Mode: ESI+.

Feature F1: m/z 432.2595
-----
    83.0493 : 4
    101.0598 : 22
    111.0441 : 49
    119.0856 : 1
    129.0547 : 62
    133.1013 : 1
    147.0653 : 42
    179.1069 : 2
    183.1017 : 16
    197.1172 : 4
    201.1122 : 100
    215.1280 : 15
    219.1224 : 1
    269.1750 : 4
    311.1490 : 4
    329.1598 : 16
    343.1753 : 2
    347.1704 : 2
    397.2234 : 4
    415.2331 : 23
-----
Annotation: Likely formula C21H34O8 ([M+NH4]+, ion C21H38NO8+). Eluted at 10.0 min.
Peak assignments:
  83.0493 = C5H7O+
  101.0598 = C5H9O2+
  111.0441 = C6H7O2+
  129.0547 = C6H9O3+
  147.0653 = C6H11O4+
  183.1017 = C10H15O3+
  197.1172 = C11H17O3+
  201.1122 = C10H17O4+
  215.1280 = C11H19O4+
  329.1598 = C16H25O7+
  415.2331 = C21H35O8+ (NH3 lost)

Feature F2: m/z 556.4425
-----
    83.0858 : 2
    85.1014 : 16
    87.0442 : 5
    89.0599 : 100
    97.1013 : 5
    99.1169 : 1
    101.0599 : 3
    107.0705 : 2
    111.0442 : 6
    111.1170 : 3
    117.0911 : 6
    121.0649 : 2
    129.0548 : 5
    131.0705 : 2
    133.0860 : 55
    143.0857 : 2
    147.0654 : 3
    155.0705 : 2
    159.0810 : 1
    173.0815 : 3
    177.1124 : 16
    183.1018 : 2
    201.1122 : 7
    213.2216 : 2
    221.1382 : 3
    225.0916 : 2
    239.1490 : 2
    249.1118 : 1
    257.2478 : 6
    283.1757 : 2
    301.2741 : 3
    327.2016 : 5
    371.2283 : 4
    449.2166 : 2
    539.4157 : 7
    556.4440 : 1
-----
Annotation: Ion formula C28H62NO9+; adduct and structure open. Likely class: Organooxygen compounds. Eluted at 10.0 min.
Peak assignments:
  85.1014 = C6H13+
  87.0442 = C4H7O2+
  89.0599 = C4H9O2+
  97.1013 = C7H13+
  111.0442 = C6H7O2+
  117.0911 = C6H13O2+
  129.0548 = C6H9O3+
  133.0860 = C6H13O3+
  177.1124 = C8H17O4+
  201.1122 = C10H17O4+
  257.2478 = C16H33O2+
  327.2016 = C14H31O8+
  539.4157 = C28H59O9+ (NH3 lost)
  556.4440 = C28H62NO9+ (precursor)

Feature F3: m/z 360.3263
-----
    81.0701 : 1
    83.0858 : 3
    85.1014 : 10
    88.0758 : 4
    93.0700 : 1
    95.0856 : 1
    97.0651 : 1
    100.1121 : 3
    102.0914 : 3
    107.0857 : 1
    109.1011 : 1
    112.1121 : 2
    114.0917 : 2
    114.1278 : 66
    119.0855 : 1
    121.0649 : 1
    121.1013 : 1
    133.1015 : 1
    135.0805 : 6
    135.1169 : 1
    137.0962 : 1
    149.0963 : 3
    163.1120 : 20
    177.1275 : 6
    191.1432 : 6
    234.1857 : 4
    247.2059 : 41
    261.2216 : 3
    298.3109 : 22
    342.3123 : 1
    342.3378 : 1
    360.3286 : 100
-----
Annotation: Likely formula C24H41NO ([M+H]+, ion C24H42NO+). Eluted at 9.8 min.
Peak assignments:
  83.0858 = C6H11+
  85.1014 = C6H13+
  88.0758 = C4H10NO+
  100.1121 = C6H14N+
  102.0914 = C5H12NO+
  114.1278 = C7H16N+
  135.0805 = C9H11O+
  149.0963 = C10H13O+
  163.1120 = C11H15O+
  177.1275 = C12H17O+
  191.1432 = C13H19O+
  234.1857 = C15H24NO+
  247.2059 = C17H27O+
  261.2216 = C18H29O+ (C6H13N lost)
  360.3286 = C24H42NO+ (precursor)

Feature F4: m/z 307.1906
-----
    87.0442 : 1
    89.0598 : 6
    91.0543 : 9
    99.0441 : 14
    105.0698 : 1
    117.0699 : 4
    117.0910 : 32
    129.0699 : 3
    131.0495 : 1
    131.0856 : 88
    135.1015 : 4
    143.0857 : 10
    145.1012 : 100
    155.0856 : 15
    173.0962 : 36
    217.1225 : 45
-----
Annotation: Ion formula C18H27O4+; adduct and structure open. Eluted at 10.2 min.
Peak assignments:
  91.0543 = C7H7+
  99.0441 = C5H7O2+
  117.0910 = C6H13O2+
  131.0856 = C10H11+
  135.1015 = C6H15O3+
  143.0857 = C11H11+
  145.1012 = C11H13+
  155.0856 = C12H11+
  173.0962 = C12H13O+
  217.1225 = C14H17O2+ (C4H10O2 lost)

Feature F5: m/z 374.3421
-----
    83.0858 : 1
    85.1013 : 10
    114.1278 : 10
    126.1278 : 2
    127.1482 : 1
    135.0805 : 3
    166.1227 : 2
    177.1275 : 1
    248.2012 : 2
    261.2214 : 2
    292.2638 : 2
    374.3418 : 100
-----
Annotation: Likely formula C25H43NO ([M+H]+, ion C25H44NO+). Likely class: Benzene and substituted derivatives. Eluted at 9.8 min.
Peak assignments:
  83.0858 = C6H11+
  85.1013 = C6H13+
  114.1278 = C7H16N+
  126.1278 = C8H16N+
  127.1482 = C9H19+
  135.0805 = C9H11O+
  166.1227 = C10H16NO+
  177.1275 = C12H17O+
  248.2012 = C16H26NO+
  261.2214 = C18H29O+
  292.2638 = C19H34NO+ (C6H10 lost)
  374.3418 = C25H44NO+ (precursor)

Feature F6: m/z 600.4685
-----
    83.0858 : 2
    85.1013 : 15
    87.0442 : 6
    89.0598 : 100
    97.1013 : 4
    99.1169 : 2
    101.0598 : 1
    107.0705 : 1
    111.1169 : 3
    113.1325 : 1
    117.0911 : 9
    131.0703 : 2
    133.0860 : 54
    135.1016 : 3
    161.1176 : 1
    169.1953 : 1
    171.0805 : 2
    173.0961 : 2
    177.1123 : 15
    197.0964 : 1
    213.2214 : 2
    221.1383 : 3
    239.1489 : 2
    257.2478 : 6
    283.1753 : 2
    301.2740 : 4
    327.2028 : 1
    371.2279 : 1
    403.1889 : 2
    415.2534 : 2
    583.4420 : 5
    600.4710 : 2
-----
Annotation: Ion formula C30H66NO10+; adduct and structure open. Likely class: Organooxygen compounds. Eluted at 10.0 min.
Peak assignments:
  85.1013 = C6H13+
  87.0442 = C4H7O2+
  89.0598 = C4H9O2+
  97.1013 = C7H13+
  117.0911 = C6H13O2+
  133.0860 = C6H13O3+
  177.1123 = C8H17O4+
  257.2478 = C16H33O2+
  301.2740 = C18H37O3+
  583.4420 = C30H63O10+ (NH3 lost)
  600.4710 = C30H66NO10+ (precursor)

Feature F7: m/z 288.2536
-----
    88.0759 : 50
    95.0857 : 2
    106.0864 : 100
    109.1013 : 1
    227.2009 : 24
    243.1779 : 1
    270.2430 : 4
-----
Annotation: Lauryl diethanolamide, CCCCCCCCCCCC(=O)N(CCO)CCO or a close isomer (C16H33NO3, [M+H]+). Likely class: Fatty Acyls. Eluted at 9.8 min.
Structure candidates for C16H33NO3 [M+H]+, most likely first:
  Lauryl diethanolamide, CCCCCCCCCCCC(=O)N(CCO)CCO (10%)
  not listed (90%)
Peak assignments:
  88.0759 = C4H10NO+
  106.0864 = C4H12NO2+
  227.2009 = C14H27O2+ (C2H7NO lost)

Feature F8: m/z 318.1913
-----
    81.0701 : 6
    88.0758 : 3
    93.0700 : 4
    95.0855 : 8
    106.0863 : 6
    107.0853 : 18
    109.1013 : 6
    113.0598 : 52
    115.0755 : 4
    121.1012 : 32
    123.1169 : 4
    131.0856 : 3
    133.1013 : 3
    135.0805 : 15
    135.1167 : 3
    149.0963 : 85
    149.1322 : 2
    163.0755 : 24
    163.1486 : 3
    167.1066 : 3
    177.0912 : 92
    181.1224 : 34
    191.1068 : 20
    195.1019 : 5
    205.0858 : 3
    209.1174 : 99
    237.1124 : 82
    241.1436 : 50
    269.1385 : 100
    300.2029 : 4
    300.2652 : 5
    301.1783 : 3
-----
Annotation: Likely formula C15H24O6 ([M+NH4]+, ion C15H28NO6+). Eluted at 9.6 min.
Peak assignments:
  81.0701 = C6H9+
  93.0700 = C7H9+
  95.0855 = C7H11+
  107.0853 = C8H11+
  109.1013 = C8H13+
  113.0598 = C6H9O2+
  115.0755 = C6H11O2+
  121.1012 = C9H13+
  135.0805 = C9H11O+
  149.0963 = C10H13O+
  163.0755 = C10H11O2+
  181.1224 = C11H17O2+
  191.1068 = C12H15O2+
  209.1174 = C12H17O3+
  237.1124 = C13H17O4+ (C2H11NO2 lost)
  241.1436 = C13H21O4+ (C2H7NO2 lost)
  269.1385 = C14H21O5+ (CH7NO lost)

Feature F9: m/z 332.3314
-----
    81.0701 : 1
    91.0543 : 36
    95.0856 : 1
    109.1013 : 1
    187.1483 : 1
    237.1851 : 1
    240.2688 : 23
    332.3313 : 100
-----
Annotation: Ion formula C23H42N+; adduct and structure open. Likely class: Benzene and substituted derivatives. Eluted at 10.1 min.
Peak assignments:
  91.0543 = C7H7+
  240.2688 = C16H34N+ (C7H8 lost)
  332.3313 = C23H42N+ (precursor)

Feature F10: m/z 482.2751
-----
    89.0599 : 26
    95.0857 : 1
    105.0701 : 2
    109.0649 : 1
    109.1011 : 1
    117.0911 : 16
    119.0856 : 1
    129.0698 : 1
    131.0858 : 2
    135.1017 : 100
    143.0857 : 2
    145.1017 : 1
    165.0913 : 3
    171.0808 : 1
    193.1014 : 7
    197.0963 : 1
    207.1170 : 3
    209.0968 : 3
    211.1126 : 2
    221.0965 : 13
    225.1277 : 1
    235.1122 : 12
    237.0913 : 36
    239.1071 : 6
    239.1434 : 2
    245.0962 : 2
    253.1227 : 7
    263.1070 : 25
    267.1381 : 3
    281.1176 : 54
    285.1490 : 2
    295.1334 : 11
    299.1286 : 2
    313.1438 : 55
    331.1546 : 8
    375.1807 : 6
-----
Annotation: Likely formula C25H36O8 ([M+NH4]+, ion C25H40NO8+). Eluted at 9.6 min.
Peak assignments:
  89.0599 = C4H9O2+
  117.0911 = C6H13O2+
  135.1017 = C6H15O3+
  193.1014 = C15H13+
  221.0965 = C16H13O+
  235.1122 = C17H15O+
  237.0913 = C16H13O2+
  239.1071 = C16H15O2+
  253.1227 = C17H17O2+
  263.1070 = C18H15O2+

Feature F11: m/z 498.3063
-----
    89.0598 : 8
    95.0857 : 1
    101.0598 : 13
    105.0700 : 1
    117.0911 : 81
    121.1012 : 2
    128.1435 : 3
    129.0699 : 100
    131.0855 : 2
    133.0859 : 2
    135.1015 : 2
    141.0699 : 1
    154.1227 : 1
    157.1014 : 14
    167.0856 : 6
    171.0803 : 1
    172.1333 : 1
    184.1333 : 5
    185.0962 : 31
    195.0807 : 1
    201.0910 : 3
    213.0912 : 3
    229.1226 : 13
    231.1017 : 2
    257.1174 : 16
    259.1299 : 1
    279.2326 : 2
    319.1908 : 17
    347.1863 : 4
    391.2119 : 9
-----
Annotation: Likely formula C26H40O8 ([M+NH4]+, ion C26H44NO8+). Eluted at 10.1 min.
Peak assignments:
  89.0598 = C4H9O2+
  101.0598 = C5H9O2+
  117.0911 = C6H13O2+
  129.0699 = C10H9+
  157.1014 = C12H13+
  167.0856 = C13H11+
  184.1333 = C10H18NO2+
  185.0962 = C13H13O+
  229.1226 = C15H17O2+
  257.1174 = C16H17O3+
  319.1908 = C19H27O4+

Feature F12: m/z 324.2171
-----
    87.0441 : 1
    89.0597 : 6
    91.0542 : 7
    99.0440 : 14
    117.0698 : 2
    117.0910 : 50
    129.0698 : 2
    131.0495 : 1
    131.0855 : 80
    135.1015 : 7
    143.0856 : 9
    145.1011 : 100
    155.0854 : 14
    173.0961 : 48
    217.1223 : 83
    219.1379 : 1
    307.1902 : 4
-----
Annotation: Ion formula C18H30NO4+; adduct and structure open. Eluted at 10.2 min.
Peak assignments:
  91.0542 = C7H7+
  99.0440 = C5H7O2+
  117.0910 = C6H13O2+
  131.0855 = C10H11+
  135.1015 = C6H15O3+
  143.0856 = C11H11+
  145.1011 = C11H13+
  155.0854 = C12H11+
  173.0961 = C12H13O+

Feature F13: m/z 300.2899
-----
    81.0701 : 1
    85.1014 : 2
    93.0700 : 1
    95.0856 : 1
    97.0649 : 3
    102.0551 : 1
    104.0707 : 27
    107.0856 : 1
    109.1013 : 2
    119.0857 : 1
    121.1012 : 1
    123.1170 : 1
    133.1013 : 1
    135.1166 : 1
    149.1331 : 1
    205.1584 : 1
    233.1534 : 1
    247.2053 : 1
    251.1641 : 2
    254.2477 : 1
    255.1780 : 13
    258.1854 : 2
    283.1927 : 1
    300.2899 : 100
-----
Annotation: Ion formula C18H38NO2+; adduct and structure open. Eluted at 9.9 min.
Structure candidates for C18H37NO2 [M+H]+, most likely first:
  2-[dimethyl(tetradecyl)azaniumyl]acetate, CCCCCCCCCCCCCC[N+](C)(C)CC(=O)[O-] (11%)
  not listed (89%)
Peak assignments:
  85.1014 = C6H13+
  95.0856 = C7H11+
  97.0649 = C6H9O+
  104.0707 = C4H10NO2+
  109.1013 = C8H13+
  300.2899 = C18H38NO2+ (precursor)

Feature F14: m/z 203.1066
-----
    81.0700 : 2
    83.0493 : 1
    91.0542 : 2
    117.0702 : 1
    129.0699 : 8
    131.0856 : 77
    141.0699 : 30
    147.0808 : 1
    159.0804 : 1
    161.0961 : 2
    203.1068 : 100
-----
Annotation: Ion formula C13H15O2+; adduct and structure open. Eluted at 9.9 min.
Peak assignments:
  129.0699 = C10H9+ (C3H6O2 lost)
  131.0856 = C10H11+ (C3H4O2 lost)
  141.0699 = C11H9+ (C2H6O2 lost)
  203.1068 = C13H15O2+ (precursor)

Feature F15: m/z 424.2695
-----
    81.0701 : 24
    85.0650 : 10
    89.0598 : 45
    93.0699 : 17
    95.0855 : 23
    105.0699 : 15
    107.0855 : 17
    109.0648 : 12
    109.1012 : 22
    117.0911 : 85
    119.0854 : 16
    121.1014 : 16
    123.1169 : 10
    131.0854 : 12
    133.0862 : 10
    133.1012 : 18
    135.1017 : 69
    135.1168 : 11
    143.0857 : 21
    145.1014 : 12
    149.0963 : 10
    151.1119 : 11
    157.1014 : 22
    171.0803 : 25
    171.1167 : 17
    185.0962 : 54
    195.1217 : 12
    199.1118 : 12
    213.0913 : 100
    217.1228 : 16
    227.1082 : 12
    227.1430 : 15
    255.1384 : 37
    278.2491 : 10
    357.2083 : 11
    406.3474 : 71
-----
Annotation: Likely formula C23H34O6 ([M+NH4]+, ion C23H38NO6+). Eluted at 10.1 min.
Peak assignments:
  81.0701 = C6H9+
  85.0650 = C5H9O+
  93.0699 = C7H9+
  95.0855 = C7H11+
  105.0699 = C8H9+
  107.0855 = C8H11+
  109.0648 = C7H9O+
  109.1012 = C8H13+
  117.0911 = C6H13O2+
  119.0854 = C9H11+
  121.1014 = C9H13+
  123.1169 = C9H15+
  131.0854 = C10H11+
  133.1012 = C10H13+
  135.1017 = C6H15O3+
  135.1168 = C10H15+
  143.0857 = C11H11+
  145.1014 = C11H13+
  149.0963 = C10H13O+
  151.1119 = C10H15O+
  157.1014 = C12H13+
  171.0803 = C12H11O+
  171.1167 = C13H15+
  185.0962 = C13H13O+
  199.1118 = C14H15O+
  213.0913 = C14H13O2+
  217.1228 = C14H17O2+
  227.1430 = C16H19O+
  278.2491 = C18H32NO+

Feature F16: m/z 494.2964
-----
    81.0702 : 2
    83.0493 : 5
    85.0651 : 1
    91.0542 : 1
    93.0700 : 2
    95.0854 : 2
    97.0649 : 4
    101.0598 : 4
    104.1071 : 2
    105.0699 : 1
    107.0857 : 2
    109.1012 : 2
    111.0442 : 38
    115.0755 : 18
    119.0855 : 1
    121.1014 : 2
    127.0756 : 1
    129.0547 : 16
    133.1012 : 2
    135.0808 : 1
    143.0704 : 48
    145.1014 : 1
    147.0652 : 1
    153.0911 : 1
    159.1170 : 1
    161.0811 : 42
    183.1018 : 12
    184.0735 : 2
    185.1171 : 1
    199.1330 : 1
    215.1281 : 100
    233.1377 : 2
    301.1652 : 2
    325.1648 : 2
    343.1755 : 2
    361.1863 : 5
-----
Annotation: Likely formula C23H40O10 ([M+NH4]+, ion C23H44NO10+). Eluted at 10.0 min.
Peak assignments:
  83.0493 = C5H7O+
  111.0442 = C6H7O2+
  115.0755 = C6H11O2+
  129.0547 = C6H9O3+
  143.0704 = C7H11O3+
  161.0811 = C7H13O4+
  183.1018 = C10H15O3+
  215.1281 = C11H19O4+
  361.1863 = C17H29O8+

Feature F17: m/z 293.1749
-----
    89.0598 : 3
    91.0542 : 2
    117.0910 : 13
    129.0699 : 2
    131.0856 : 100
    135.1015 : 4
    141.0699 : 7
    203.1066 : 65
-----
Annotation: Likely formula C17H24O4 ([M+H]+, ion C17H25O4+). Eluted at 9.9 min.
Peak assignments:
  117.0910 = C6H13O2+
  131.0856 = C10H11+
  141.0699 = C11H9+
  203.1066 = C13H15O2+ (C4H10O2 lost)

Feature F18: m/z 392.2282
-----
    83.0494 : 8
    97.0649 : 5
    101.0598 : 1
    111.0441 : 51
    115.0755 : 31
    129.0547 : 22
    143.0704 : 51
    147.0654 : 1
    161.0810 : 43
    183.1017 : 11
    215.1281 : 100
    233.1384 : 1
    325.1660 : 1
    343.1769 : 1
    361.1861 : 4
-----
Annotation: Likely formula C18H30O8 ([M+NH4]+, ion C18H34NO8+). Eluted at 9.6 min.
Structure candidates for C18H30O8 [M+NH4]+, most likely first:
  COC(=O)CCCCC(=O)OCCCCOC(=O)CCCCC(=O)OC (27%)
  not listed (73%)
Peak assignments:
  83.0494 = C5H7O+
  97.0649 = C6H9O+
  111.0441 = C6H7O2+
  115.0755 = C6H11O2+
  129.0547 = C6H9O3+
  143.0704 = C7H11O3+
  161.0810 = C7H13O4+
  183.1017 = C10H15O3+
  215.1281 = C11H19O4+
  361.1861 = C17H29O8+ (CH5N lost)

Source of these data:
Source given for the study: environmental samples
Acquired on: Q Exactive
Study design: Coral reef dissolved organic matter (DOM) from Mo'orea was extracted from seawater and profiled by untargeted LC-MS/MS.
Method: Q Exactive LC-MS/MS, PPL extract
Material: seawater DOM (PPL extract)
Setting: coral reef, Mo'orea
Title: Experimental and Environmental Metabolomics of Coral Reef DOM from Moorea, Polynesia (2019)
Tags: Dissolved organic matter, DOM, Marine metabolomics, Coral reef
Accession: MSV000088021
